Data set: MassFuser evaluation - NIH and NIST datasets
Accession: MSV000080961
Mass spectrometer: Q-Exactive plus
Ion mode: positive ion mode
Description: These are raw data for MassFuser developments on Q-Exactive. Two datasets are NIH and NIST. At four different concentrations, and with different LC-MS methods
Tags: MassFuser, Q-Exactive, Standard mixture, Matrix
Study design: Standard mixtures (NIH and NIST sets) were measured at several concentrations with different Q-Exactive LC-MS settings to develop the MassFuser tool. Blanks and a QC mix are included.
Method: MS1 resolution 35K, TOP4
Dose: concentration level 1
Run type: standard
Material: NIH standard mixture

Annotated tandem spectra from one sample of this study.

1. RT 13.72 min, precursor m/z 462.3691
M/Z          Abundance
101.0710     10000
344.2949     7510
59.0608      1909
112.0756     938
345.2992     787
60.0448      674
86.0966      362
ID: Ion C27H48N3O3+; neutral C27H47N3O3, RDBE 6; structure open.
Peaks:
59.0608 C2H7N2+
60.0448 C2H6NO+
101.0710 C4H9N2O+
112.0756 C6H10NO+
344.2949 C23H38NO+

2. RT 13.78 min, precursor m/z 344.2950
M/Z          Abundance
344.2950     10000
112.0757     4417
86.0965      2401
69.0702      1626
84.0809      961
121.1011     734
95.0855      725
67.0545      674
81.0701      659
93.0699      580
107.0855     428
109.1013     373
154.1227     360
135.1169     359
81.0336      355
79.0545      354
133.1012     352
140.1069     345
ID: Ion formula C23H38NO+; adduct and structure open. Likely class: Piperidines. (p = 1.00).
Peaks:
67.0545 C5H7+
69.0702 C5H9+
79.0545 C6H7+
81.0336 C5H5O+
81.0701 C6H9+
84.0809 C5H10N+
86.0965 C5H12N+
93.0699 C7H9+
95.0855 C7H11+
107.0855 C8H11+
109.1013 C8H13+
112.0757 C6H10NO+
121.1011 C9H13+
133.1012 C10H13+
135.1169 C10H15+
140.1069 C8H14NO+
154.1227 C9H16NO+
344.2950 precursor

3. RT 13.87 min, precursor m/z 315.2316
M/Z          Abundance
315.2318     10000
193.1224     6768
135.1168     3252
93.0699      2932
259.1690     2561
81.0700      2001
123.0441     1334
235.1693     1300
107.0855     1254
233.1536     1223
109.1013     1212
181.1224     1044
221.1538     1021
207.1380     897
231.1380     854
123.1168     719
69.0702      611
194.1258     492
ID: Likely formula C21H30O2 ([M+H]+, ion C21H31O2+). (p = 0.95).
Peaks:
69.0702 C5H9+
81.0700 C6H9+
93.0699 C7H9+
107.0855 C8H11+
109.1013 C8H13+
123.0441 C7H7O2+
123.1168 C9H15+
135.1168 C10H15+
181.1224 C11H17O2+
193.1224 C12H17O2+
207.1380 C13H19O2+
221.1538 C14H21O2+ (C7H10 lost)
231.1380 C15H19O2+ (C6H12 lost)
233.1536 C15H21O2+ (C6H10 lost)
235.1693 C15H23O2+ (C6H8 lost)
259.1690 C17H23O2+ (C4H8 lost)
315.2318 precursor
Structure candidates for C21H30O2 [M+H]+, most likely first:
delta9-Tetrahydrocannabinol, CCCCCc1cc(O)c2c(c1)OC(C)(C)C1CCC(C)=CC21 21%
Cannabidiol, C=C(C)C1CCC(C)=CC1c1c(O)cc(CCCCC)cc1O 19%
Isotetrahydrocannabinol, C=C(C)C1CCC2(C)CC1c1c(O)cc(CCCCC)cc1O2 4%
C=C(C)C1CCC=C(C)C1c1c(O)cc(CCCCC)cc1O 4%
CC=CC1CCC(C)=CC1c1c(O)cc(CCCCC)cc1O 4%
other 48%

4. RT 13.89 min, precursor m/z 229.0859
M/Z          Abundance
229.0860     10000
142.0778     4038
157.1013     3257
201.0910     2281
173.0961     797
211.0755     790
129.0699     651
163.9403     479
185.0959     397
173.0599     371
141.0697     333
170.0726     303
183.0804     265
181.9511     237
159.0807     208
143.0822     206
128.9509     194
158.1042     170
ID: C14H12O3, [M+H]+: trioxsalen or an isomer (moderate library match). Cc1cc2cc3c(C)cc(=O)oc3c(C)c2o1. (Phenylpropanoids and polyketides / Coumarins and derivatives).
Peaks:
129.0699 C10H9+
142.0778 C11H10+•
157.1013 C12H13+ (C2O3 lost)
173.0961 C12H13O+ (C2O2 lost)
185.0959 C13H13O+ (CO2 lost)
201.0910 C13H13O2+ (CO lost)
229.0860 precursor

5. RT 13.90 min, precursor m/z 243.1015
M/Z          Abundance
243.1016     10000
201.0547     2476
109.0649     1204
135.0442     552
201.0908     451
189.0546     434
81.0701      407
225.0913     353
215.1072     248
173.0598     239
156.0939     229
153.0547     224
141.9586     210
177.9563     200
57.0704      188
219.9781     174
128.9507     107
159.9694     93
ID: Ion formula C15H15O3+; adduct and structure open. Likely class: Coumarins and derivatives. (p = 1.00).
Peaks:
57.0704 C4H9+
81.0701 C6H9+
109.0649 C7H9O+
135.0442 C8H7O2+
153.0547 C8H9O3+ (C7H6 lost)
173.0598 C11H9O2+ (C4H6O lost)
189.0546 C11H9O3+ (C4H6 lost)
201.0547 C12H9O3+ (C3H6 lost)
201.0908 C13H13O2+ (C2H2O lost)
215.1072 C14H15O2+ (CO lost)
225.0913 C15H13O2+ (H2O lost)
243.1016 precursor

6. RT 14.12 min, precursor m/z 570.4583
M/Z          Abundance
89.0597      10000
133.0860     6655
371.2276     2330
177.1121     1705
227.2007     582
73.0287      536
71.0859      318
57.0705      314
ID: Likely formula C29H60O9 ([M+NH4]+, ion C29H64NO9+). Likely class: Organooxygen compounds. (p = 0.95).
Peaks:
73.0287 C3H5O2+
89.0597 C4H9O2+
133.0860 C6H13O3+
177.1121 C8H17O4+
227.2007 C14H27O2+
371.2276 C16H35O9+
Structure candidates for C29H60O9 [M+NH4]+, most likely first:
CCCCCCCCCCCC(C)OCCOCCOCCOCCOCCOCCOCCOCCO 26%
CCCCCCCCCCCCCOCCOCCOCCOCCOCCOCCOCCOCCO 14%
CCCCCCCCCCC(CC)OCCOCCOCCOCCOCCOCCOCCOCCO (in silico) 4%
CCCCCCC(CCCCCC)OCCOCCOCCOCCOCCOCCOCCOCCO (in silico) 3%
other 53%

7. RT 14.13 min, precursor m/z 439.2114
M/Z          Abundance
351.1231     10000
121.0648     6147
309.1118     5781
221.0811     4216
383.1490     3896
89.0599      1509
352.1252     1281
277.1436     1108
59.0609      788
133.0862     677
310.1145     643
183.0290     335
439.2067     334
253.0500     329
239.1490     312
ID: Likely formula C26H30O6 ([M+H]+, ion C26H31O6+). (p = 0.97).
Peaks:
121.0648 C8H9O+
221.0811 C12H13O4+
277.1436 C16H21O4+
309.1118 C19H17O4+
351.1231 C21H19O5+ (C5H12O lost)
383.1490 C22H23O6+ (C4H8 lost)
439.2067 precursor

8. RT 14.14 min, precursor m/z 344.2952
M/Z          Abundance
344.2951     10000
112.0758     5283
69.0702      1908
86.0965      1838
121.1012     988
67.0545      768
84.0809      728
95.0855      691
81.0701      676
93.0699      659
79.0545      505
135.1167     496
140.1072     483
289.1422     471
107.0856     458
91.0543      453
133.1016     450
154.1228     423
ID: Ion formula C23H38NO+; adduct and structure open. Likely class: Piperidines. (p = 1.00).
Peaks:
67.0545 C5H7+
69.0702 C5H9+
79.0545 C6H7+
81.0701 C6H9+
84.0809 C5H10N+
86.0965 C5H12N+
91.0543 C7H7+
93.0699 C7H9+
95.0855 C7H11+
107.0856 C8H11+
112.0758 C6H10NO+
121.1012 C9H13+
133.1016 C10H13+
135.1167 C10H15+
140.1072 C8H14NO+
154.1228 C9H16NO+
344.2951 precursor

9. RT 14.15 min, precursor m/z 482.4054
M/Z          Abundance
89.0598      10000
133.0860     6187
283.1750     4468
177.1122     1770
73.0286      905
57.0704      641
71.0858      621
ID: Likely formula C25H52O7 ([M+NH4]+, ion C25H56NO7+). Likely class: Organooxygen compounds. (p = 0.92).
Peaks:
57.0704 C4H9+
71.0858 C5H11+
73.0286 C3H5O2+
283.1750 C12H27O7+
Structure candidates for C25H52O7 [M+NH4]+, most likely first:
CCCCCCCCCCCCCOCCOCCOCCOCCOCCOCCO 28%
CCCCCCCCCCCC(C)OCCOCCOCCOCCOCCOCCO (in silico) 6%
other 66%

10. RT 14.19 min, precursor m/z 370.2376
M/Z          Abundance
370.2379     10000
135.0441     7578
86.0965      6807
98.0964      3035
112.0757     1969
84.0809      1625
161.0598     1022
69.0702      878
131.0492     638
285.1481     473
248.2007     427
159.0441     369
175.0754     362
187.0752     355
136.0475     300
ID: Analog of Piperolein B (O=C(CCCCCCC=Cc1ccc2c(c1)OCO2)N1CCCCC1); mass difference +26.0157, +C2H2. So [M+H]+ of C23H31NO3. Likely change: C2H2 more (two carbons and a double bond). Treat the relationship as a lead only.
Peaks:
69.0702 C5H9+
84.0809 C5H10N+
86.0965 C5H12N+
98.0964 C6H12N+
112.0757 C6H10NO+
131.0492 C9H7O+
135.0441 C8H7O2+
161.0598 C10H9O2+
175.0754 C11H11O2+
187.0752 C12H11O2+
248.2007 C16H26NO+
285.1481 C18H21O3+ (C5H11N lost)
370.2379 precursor

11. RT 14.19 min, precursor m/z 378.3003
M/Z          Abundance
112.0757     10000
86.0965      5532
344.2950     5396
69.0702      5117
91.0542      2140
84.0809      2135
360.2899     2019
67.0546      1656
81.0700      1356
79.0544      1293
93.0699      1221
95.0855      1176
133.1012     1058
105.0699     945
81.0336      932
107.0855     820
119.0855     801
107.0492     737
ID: Ion formula C23H40NO3+; adduct and structure open. (p = 0.99).
Peaks:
67.0546 C5H7+
69.0702 C5H9+
79.0544 C6H7+
81.0336 C5H5O+
81.0700 C6H9+
84.0809 C5H10N+
86.0965 C5H12N+
91.0542 C7H7+
93.0699 C7H9+
95.0855 C7H11+
105.0699 C8H9+
107.0492 C7H7O+
107.0855 C8H11+
112.0757 C6H10NO+
119.0855 C9H11+
133.1012 C10H13+
360.2899 C23H38NO2+ (H2O lost)

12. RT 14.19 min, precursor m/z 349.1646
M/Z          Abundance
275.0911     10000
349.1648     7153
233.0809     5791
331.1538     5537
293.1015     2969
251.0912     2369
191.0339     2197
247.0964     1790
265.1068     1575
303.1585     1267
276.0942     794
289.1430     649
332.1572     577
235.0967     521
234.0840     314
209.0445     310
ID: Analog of 3-[5-hydroxy-7-methoxy-2,3-dimethyl-6-(3-methylbut-2-enyl)-4-oxo-2,3-dihydrochromen-8-yl]hexanoic acid (CCCC(CC(=O)O)c1c(OC)c(CC=C(C)C)c(O)c2c1OC(C)C(C)C2=O); mass difference -56.0626, -C4H8. That gives C19H24O6 ([M+H]+). The link is tentative.
Peaks:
191.0339 C10H7O4+
209.0445 C10H9O5+
233.0809 C13H13O4+
235.0967 C13H15O4+
247.0964 C14H15O4+
251.0912 C13H15O5+ (C6H10O lost)
265.1068 C14H17O5+ (C5H8O lost)
275.0911 C15H15O5+ (C4H10O lost)
289.1430 C17H21O4+ (C2H4O2 lost)
293.1015 C15H17O6+ (C4H8 lost)
303.1585 C18H23O4+ (CH2O2 lost)
331.1538 C19H23O5+ (H2O lost)
349.1648 precursor

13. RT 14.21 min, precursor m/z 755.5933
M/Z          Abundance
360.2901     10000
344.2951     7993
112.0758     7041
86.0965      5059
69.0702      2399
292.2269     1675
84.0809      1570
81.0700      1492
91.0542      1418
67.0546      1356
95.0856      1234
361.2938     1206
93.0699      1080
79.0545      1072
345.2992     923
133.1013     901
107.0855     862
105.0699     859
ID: Ion formula C46H79N2O6+; adduct and structure open. (p = 0.91).
Peaks:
67.0546 C5H7+
69.0702 C5H9+
79.0545 C6H7+
81.0700 C6H9+
84.0809 C5H10N+
86.0965 C5H12N+
91.0542 C7H7+
93.0699 C7H9+
95.0856 C7H11+
105.0699 C8H9+
107.0855 C8H11+
112.0758 C6H10NO+
133.1013 C10H13+
292.2269 C18H30NO2+
344.2951 C23H38NO+
360.2901 C23H38NO2+

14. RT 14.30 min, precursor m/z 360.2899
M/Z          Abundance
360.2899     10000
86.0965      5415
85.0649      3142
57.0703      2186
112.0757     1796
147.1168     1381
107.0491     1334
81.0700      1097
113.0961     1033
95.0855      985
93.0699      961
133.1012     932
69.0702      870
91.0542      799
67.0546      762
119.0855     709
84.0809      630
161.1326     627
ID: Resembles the [M+H-H2O]+ spectrum of FA 20:3;O2 amide of piperidine (m/z 388.3210); the precursor differs by -C2H4. That gives C23H38NO2+. The link is tentative.
Peaks:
57.0703 C4H9+
67.0546 C5H7+
69.0702 C5H9+
81.0700 C6H9+
84.0809 C5H10N+
85.0649 C5H9O+
86.0965 C5H12N+
91.0542 C7H7+
93.0699 C7H9+
95.0855 C7H11+
107.0491 C7H7O+
112.0757 C6H10NO+
113.0961 C7H13O+
119.0855 C9H11+
133.1012 C10H13+
147.1168 C11H15+
161.1326 C12H17+
360.2899 precursor

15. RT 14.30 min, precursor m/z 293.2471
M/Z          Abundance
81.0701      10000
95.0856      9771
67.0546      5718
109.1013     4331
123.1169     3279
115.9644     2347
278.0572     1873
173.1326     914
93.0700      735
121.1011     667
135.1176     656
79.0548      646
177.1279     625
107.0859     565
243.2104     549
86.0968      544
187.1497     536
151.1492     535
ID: Ion formula C19H33O2+; adduct and structure open. Likely class: Fatty Acyls. (p = 1.00).
Peaks:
67.0546 C5H7+
79.0548 C6H7+
81.0701 C6H9+
93.0700 C7H9+
95.0856 C7H11+
107.0859 C8H11+
109.1013 C8H13+
121.1011 C9H13+
123.1169 C9H15+
135.1176 C10H15+
151.1492 C11H19+
177.1279 C12H17O+
243.2104 C18H27+ (CH6O2 lost)

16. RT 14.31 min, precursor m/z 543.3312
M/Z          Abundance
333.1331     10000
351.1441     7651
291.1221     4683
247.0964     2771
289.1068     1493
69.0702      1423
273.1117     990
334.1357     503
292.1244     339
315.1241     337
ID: Likely formula C32H46O7 ([M+H]+, ion C32H47O7+). (p = 0.99).
Peaks:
69.0702 C5H9+
247.0964 C14H15O4+
273.1117 C16H17O4+
289.1068 C16H17O5+
291.1221 C16H19O5+
333.1331 C18H21O6+
351.1441 C18H23O7+

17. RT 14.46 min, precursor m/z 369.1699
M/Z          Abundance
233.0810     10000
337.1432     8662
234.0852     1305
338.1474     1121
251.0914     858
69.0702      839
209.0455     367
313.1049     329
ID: Ion formula C22H25O5+; adduct and structure open. (p = 0.99).
Peaks:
69.0702 C5H9+
233.0810 C13H13O4+
251.0914 C13H15O5+
337.1432 C21H21O4+ (CH4O lost)

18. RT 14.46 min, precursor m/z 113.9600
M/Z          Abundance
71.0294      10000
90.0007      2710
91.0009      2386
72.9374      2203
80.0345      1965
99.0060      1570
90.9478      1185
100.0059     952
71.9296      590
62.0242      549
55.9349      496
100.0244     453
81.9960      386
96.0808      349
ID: Unknown.

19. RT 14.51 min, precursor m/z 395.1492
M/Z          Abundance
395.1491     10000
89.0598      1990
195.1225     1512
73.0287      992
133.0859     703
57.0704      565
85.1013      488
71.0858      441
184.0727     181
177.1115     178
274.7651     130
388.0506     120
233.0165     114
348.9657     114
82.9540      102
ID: Precursor ion composition C23H23O6+; no structure assigned.
Peaks:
57.0704 C4H9+
71.0858 C5H11+
73.0287 C3H5O2+
85.1013 C6H13+
395.1491 precursor

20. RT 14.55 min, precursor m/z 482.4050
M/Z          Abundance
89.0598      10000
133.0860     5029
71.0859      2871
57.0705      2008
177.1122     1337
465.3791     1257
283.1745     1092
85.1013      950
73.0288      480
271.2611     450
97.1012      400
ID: Likely formula C25H52O7 ([M+NH4]+, ion C25H56NO7+). Likely class: Organooxygen compounds. (p = 0.97).
Peaks:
57.0705 C4H9+
71.0859 C5H11+
73.0288 C3H5O2+
85.1013 C6H13+
283.1745 C12H27O7+
465.3791 C25H53O7+ (NH3 lost)
Structure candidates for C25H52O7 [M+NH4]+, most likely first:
CCCCCCCCCCCCCOCCOCCOCCOCCOCCOCCO 30%
CC(C)CCCCCCCCCCOCCOCCOCCOCCOCCOCCO 11%
other 59%
